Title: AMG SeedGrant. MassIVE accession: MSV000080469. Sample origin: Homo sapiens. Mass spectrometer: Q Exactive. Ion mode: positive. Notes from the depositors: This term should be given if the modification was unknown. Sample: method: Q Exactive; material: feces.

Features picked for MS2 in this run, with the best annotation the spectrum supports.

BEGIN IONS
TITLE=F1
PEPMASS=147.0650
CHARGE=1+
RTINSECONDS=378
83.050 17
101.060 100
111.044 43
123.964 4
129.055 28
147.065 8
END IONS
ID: [M+H]+ of adipic acid (C6H10O4); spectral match. O=C(O)CCCCC(=O)O Regioisomers cannot be ruled out by MS2. (Lipids and lipid-like molecules / Fatty Acyls).
Assigned peaks: 83.050 = C5H7O+ (CH2O2 + H2O lost) | 101.060 = C5H9O2+ (CH2O2 lost) | 111.044 = C6H7O2+ (2 H2O lost) | 129.055 = C6H9O3+ (H2O lost) | 147.065 = precursor

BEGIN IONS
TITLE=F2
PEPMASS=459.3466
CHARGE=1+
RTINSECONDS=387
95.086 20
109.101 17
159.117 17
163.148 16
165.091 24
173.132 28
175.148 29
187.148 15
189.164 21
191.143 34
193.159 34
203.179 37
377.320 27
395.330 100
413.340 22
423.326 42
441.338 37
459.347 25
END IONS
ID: [M+H]+ of C29H46O4. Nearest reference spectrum Platanic acid, CC(=O)C1CCC2(C(=O)O)CCC3(C)C(CCC4C5(C)CCC(O)C(C)(C)C5CCC43C)C12; the fit is partial, so an isomer is as likely.
Assigned peaks: 95.086 = C7H11+ | 109.101 = C8H13+ | 159.117 = C12H15+ | 163.148 = C12H19+ | 173.132 = C13H17+ | 175.148 = C13H19+ | 187.148 = C14H19+ | 189.164 = C14H21+ | 191.143 = C13H19O+ | 203.179 = C15H23+ | 377.320 = C28H41+ (CH6O4 lost) | 395.330 = C28H43O+ (CH2O2 + H2O lost) | 413.340 = C28H45O2+ (CH2O2 lost) | 423.326 = C29H43O2+ (2 H2O lost) | 441.338 = C29H45O3+ (H2O lost) | 459.347 = precursor

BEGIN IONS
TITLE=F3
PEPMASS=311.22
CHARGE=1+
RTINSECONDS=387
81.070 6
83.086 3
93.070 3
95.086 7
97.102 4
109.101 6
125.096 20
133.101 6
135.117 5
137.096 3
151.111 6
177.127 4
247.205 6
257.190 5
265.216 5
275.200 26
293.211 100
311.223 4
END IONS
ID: Tentative: FA 18:3;O2 (C18H30O4, [M+H]+). Only the carbons, unsaturation and extra oxygens of the chain are known. (fatty acid).
Assigned peaks: 81.070 = C6H9+ | 83.086 = C6H11+ | 93.070 = C7H9+ | 95.086 = C7H11+ | 97.102 = C7H13+ | 109.101 = C8H13+ | 125.096 = C8H13O+ | 133.101 = C10H13+ | 135.117 = C10H15+ | 137.096 = C9H13O+ | 151.111 = C10H15O+ | 177.127 = C12H17O+ | 247.205 = C17H27O+ (CH2O2 + H2O lost) | 257.190 = C18H25O+ (3 H2O lost) | 265.216 = C17H29O2+ (CH2O2 lost) | 275.200 = C18H27O2+ (2 H2O lost) | 293.211 = C18H29O3+ (H2O lost) | 311.223 = precursor
